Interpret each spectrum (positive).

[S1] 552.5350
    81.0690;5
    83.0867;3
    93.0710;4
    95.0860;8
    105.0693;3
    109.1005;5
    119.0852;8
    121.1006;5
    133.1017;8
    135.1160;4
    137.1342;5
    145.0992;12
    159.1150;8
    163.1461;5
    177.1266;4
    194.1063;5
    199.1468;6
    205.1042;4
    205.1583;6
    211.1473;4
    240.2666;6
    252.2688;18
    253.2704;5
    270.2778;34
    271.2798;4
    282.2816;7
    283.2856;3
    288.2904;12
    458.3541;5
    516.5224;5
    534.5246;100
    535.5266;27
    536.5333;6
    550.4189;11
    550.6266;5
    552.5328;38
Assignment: Main product ions: 534.5246 C35H68NO2+, 270.2778 C17H36NO+. C35H70NO3+; most likely C35H69NO3 as [M+H]+. No structure assigned. Class: Sphingolipids. Estimated probability 0.95. It comes off at 8.9 min.

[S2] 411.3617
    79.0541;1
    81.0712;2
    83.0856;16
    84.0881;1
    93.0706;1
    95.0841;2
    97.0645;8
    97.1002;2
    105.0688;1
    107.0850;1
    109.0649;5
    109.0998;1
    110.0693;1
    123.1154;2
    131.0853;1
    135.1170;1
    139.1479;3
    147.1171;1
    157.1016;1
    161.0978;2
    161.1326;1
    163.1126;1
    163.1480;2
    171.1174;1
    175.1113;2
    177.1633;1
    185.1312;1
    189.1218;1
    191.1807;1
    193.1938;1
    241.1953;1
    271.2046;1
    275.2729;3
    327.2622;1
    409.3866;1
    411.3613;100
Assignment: Fragments: 97.0645 C6H9O+, 83.0856 C6H11+. C29H47O+; most likely C29H46O as [M+H]+. No structure assigned. Class: Steroids and steroid derivatives. Estimated probability 0.93. It comes off at 9.0 min.
Structure candidates for C29H46O [M+H]+, most likely first: 49% Stigmasta-4,22-dien-3-one, CCC(C=CC(C)C1CCC2C3CCC4=CC(=O)CCC4(C)C3CCC12C)C(C)C; 4% C=C(C)C(C)(C)CCC(C)C1CCC2C3CCC4=CC(=O)CCC4(C)C3CCC12C; 4% CCC(=CCC(C)C)C(C)C1CCC2C3CCC4=CC(=O)CCC4(C)C3CCC12C; 43% something else

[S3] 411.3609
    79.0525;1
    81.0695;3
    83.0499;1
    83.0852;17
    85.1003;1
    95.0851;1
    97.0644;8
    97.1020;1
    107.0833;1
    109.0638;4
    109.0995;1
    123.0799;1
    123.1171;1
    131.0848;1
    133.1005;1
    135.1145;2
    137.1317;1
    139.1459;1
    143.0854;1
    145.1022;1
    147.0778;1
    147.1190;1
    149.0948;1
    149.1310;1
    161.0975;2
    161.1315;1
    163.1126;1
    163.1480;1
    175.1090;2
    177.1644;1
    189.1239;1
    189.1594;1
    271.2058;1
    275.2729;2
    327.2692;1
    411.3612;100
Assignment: Fragments: 275.2729 C20H35+, 149.1310 C11H17+, 109.0638 C7H9O+, 97.0644 C6H9O+, 83.0852 C6H11+, 81.0695 C6H9+. C29H47O+; most likely C29H46O as [M+H]+. No structure assigned. Estimated probability 0.92. It comes off at 9.0 min.
Structure candidates for C29H46O [M+H]+, most likely first: 49% Stigmasta-4,22-dien-3-one, CCC(C=CC(C)C1CCC2C3CCC4=CC(=O)CCC4(C)C3CCC12C)C(C)C; 51% something else

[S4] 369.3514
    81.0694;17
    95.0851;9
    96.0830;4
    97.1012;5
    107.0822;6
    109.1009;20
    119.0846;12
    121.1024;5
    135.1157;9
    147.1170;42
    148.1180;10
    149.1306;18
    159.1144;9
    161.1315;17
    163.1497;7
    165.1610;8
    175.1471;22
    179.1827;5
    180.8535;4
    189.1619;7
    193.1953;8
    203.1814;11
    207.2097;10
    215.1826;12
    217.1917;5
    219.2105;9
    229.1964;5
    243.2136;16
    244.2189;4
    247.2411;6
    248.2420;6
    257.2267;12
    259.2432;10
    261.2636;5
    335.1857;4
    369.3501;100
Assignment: Fragment formulas: 175.1471 C13H19+, 161.1315 C12H17+, 147.1170 C11H15+, 109.1009 C8H13+. Ion formula C27H45+; adduct and structure open. Estimated probability 1.00. It comes off at 9.1 min.

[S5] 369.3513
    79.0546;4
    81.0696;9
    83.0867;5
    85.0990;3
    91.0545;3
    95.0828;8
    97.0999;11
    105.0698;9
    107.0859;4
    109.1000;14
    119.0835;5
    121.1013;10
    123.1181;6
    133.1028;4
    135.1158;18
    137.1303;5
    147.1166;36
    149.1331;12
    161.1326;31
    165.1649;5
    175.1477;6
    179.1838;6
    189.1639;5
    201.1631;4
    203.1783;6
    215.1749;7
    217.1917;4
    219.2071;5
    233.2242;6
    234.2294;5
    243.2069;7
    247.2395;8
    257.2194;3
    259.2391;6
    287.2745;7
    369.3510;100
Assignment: Ion formula C27H45+; adduct and structure open. Estimated probability 1.00. It comes off at 9.1 min.

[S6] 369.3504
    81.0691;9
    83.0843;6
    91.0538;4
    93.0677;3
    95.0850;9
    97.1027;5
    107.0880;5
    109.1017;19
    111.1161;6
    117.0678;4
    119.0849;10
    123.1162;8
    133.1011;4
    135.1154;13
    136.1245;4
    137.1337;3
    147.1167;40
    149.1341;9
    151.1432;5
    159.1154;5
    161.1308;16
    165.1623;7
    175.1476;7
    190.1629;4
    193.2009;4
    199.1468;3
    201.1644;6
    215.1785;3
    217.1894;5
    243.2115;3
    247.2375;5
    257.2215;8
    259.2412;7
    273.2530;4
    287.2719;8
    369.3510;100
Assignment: Ion formula C27H45+; adduct and structure open. Class: Steroids and steroid derivatives. Estimated probability 1.00. It comes off at 9.1 min.
Structure candidates, most likely first: 14% Cholesterol, CC(C)CCCC(C)C1CCC2C3CC=C4CC(O)CCC4(C)C3CCC12C as [M+H-H2O]+; 10% 5-beta-cholestan-3-beta,6-beta-diol, CC(C)CCCC(C)C1CCC2C3CC(O)C4CC(O)CCC4(C)C3CCC12C as [M+H-2H2O]+; 5% CC(C)CCCC(C)C1CCC2C3CC(O)C4=CCCCC4(C)C3CCC12C as [M+H-H2O]+; 4% 5beta-cholestane-3alpha,7alpha-diol, CC(C)CCCC(C)C1CCC2C3C(O)CC4CC(O)CCC4(C)C3CCC12C as [M+H-2H2O]+; 67% something else

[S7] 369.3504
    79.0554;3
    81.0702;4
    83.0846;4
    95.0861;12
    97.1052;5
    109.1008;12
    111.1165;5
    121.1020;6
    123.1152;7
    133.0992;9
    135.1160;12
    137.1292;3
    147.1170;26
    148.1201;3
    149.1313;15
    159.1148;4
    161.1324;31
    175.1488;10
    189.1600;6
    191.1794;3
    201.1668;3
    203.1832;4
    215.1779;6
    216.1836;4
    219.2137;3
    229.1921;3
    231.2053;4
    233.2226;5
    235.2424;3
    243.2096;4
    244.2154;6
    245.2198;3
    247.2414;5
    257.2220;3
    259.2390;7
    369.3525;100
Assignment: Assigned ions: 161.1324 C12H17+, 149.1313 C11H17+, 147.1170 C11H15+, 109.1008 C8H13+. Ion formula C27H45+; adduct and structure open. Estimated probability 1.00. It comes off at 9.1 min.

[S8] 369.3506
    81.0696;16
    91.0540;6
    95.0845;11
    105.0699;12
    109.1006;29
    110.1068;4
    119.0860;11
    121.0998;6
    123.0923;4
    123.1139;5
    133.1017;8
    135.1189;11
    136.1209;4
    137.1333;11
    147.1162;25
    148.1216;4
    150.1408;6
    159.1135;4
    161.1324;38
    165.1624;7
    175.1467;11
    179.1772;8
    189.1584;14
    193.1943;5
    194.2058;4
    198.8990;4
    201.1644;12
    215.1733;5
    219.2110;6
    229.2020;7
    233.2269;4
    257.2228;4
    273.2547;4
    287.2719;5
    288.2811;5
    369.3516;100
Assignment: Main product ions: 201.1644 C15H21+, 161.1324 C12H17+, 147.1162 C11H15+, 109.1006 C8H13+, 105.0699 C8H9+, 81.0696 C6H9+. Ion formula C27H45+; adduct and structure open. Estimated probability 0.97. It comes off at 9.1 min.

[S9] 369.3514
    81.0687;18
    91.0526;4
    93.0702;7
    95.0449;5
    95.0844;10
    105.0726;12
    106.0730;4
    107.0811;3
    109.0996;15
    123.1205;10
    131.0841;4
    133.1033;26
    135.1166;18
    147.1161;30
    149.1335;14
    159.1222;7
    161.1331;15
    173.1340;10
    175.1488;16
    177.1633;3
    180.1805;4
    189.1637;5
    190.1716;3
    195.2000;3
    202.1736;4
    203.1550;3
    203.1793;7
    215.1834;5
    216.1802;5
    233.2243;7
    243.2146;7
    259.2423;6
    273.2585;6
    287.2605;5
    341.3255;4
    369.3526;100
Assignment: Fragments: 175.1488 C13H19+, 161.1331 C12H17+, 147.1161 C11H15+, 135.1166 C10H15+, 95.0844 C7H11+, 81.0687 C6H9+. Ion formula C27H45+; adduct and structure open. Estimated probability 1.00. It comes off at 9.1 min.
Structure candidates, most likely first: 10% Cholesterol, CC(C)CCCC(C)C1CCC2C3CC=C4CC(O)CCC4(C)C3CCC12C as [M+H-H2O]+; 10% Cholesta-3,5-diene, CC(C)CCCC(C)C1CCC2C3CC=C4C=CCCC4(C)C3CCC12C as [M+H]+; 8% CC(C)CCCC(C)C1CCC2C3C=CC4=CCCCC4(C)C3CCC12C as [M+H]+; 72% something else

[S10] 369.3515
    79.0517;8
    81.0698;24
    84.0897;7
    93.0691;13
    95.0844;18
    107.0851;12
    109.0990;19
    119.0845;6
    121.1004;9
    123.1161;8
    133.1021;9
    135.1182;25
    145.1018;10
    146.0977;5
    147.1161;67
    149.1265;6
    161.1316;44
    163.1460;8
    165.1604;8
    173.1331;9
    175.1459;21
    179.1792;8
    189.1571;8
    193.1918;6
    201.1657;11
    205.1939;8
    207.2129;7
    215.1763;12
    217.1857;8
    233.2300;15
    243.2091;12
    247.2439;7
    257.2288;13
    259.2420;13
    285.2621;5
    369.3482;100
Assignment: Assigned ions: 259.2420 C19H31+, 161.1316 C12H17+, 147.1161 C11H15+, 95.0844 C7H11+, 93.0691 C7H9+, 81.0698 C6H9+. Ion formula C27H45+; adduct and structure open. Class: Steroids and steroid derivatives. Estimated probability 1.00. It comes off at 9.2 min.

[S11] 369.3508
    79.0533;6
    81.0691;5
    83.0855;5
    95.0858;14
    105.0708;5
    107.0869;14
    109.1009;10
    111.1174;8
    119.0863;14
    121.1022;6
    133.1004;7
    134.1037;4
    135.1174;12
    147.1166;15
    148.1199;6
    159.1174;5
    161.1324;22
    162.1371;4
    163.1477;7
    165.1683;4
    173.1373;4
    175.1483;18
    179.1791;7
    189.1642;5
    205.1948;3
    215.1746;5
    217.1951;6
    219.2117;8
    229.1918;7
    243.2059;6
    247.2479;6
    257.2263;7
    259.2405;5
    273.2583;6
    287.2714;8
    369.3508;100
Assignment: Fragments: 175.1483 C13H19+, 161.1324 C12H17+. Ion formula C27H45+; adduct and structure open. Class: Steroids and steroid derivatives. Estimated probability 1.00. It comes off at 9.2 min.

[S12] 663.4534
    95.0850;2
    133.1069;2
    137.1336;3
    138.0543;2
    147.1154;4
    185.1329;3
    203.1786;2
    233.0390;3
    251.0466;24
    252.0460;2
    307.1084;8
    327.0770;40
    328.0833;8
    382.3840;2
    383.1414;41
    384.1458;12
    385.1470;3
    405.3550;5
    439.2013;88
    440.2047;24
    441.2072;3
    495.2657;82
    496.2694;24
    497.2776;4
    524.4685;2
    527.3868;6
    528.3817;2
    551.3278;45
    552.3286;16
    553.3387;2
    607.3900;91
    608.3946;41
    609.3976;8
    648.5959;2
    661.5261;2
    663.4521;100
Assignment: The precursor loses C4H8 (butene) to 607.3900. Neutral formula C42H63O4P ([M+H]+); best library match Tris(2,4-di-tert-butylphenyl)phosphate, SMILES CC(C)(C)c1ccc(OP(=O)(Oc2ccc(C(C)(C)C)cc2C(C)(C)C)Oc2ccc(C(C)(C)C)cc2C(C)(C)C)c(C(C)(C)C)c1. Stereochemistry is not determined. It comes off at 9.2 min.

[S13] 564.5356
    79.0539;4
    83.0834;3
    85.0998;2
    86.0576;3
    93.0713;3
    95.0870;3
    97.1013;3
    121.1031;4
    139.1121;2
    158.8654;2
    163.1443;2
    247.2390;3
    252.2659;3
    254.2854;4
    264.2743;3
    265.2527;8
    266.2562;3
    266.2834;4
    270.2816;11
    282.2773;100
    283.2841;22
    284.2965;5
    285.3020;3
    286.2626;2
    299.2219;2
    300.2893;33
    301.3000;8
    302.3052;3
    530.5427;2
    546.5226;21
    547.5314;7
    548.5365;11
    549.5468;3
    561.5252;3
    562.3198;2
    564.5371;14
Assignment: Fragment formulas: 546.5226 C36H68NO2+, 300.2893 C18H38NO2+, 282.2773 C18H36NO+, 265.2527 C18H33O+, 254.2854 C17H36N+. Ion formula C36H70NO3+; adduct and structure open. Estimated probability 0.99. It comes off at 9.3 min.

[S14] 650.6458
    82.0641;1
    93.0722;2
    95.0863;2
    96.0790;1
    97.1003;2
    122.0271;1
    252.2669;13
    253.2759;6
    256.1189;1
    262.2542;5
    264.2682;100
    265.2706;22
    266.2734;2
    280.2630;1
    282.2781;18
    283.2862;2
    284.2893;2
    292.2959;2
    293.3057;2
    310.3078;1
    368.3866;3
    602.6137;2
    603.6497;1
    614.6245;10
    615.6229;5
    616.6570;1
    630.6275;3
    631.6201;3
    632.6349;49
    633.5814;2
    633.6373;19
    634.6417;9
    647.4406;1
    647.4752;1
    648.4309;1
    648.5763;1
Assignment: Main product ions: 632.6349 C42H82NO2+, 264.2682 C18H34N+. Level 3: Cer 18:1;O2/24:0 | C42H83NO3 | [M+H]+. Double-bond positions are not determined. It comes off at 10.0 min.

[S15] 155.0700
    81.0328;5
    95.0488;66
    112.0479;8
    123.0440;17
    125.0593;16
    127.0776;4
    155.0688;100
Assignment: Fragments: 123.0440 C7H7O2+, 95.0488 C6H7O+. Ion formula C8H11O3+; adduct and structure open. Estimated probability 1.00. It comes off at 10.1 min.

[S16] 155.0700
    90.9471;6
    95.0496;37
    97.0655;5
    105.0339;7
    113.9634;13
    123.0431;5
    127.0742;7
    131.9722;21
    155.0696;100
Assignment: Fragment formulas: 127.0742 C7H11O2+, 95.0496 C6H7O+. Ion formula C8H11O3+; adduct and structure open. Estimated probability 1.00. It comes off at 11.4 min.
Structure candidates for C8H10O3 [M+H]+, most likely first: 16% Syringol, COc1cccc(OC)c1O; 84% something else

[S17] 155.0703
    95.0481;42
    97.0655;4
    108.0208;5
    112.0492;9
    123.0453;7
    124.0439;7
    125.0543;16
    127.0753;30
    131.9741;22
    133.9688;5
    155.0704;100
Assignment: Fragment formulas: 127.0753 C7H11O2+, 97.0655 C6H9O+, 95.0481 C6H7O+. Ion formula C8H11O3+; adduct and structure open. Estimated probability 1.00. It comes off at 11.4 min.
Structure candidates for C8H10O3 [M+H]+, most likely first: 25% Syringol, COc1cccc(OC)c1O; 4% 3,5-dimethoxyphenol, COc1cc(O)cc(OC)c1; 4% 2,4-Dimethoxyphenol, COc1ccc(O)c(OC)c1; 67% something else

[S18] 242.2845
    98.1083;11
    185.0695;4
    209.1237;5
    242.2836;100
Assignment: Ion formula C16H36N+; adduct and structure open. Class: Organonitrogen compounds. Estimated probability 0.92. It comes off at 11.7 min.

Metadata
Sample origin: Homo sapiens
MS platform: maXis
Study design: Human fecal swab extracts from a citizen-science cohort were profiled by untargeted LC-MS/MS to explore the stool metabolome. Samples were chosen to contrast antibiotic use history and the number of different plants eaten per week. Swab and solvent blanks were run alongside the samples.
Extract: 90% ethanol
Material: feces (swab extract)
Dataset: AMG 500 09202016
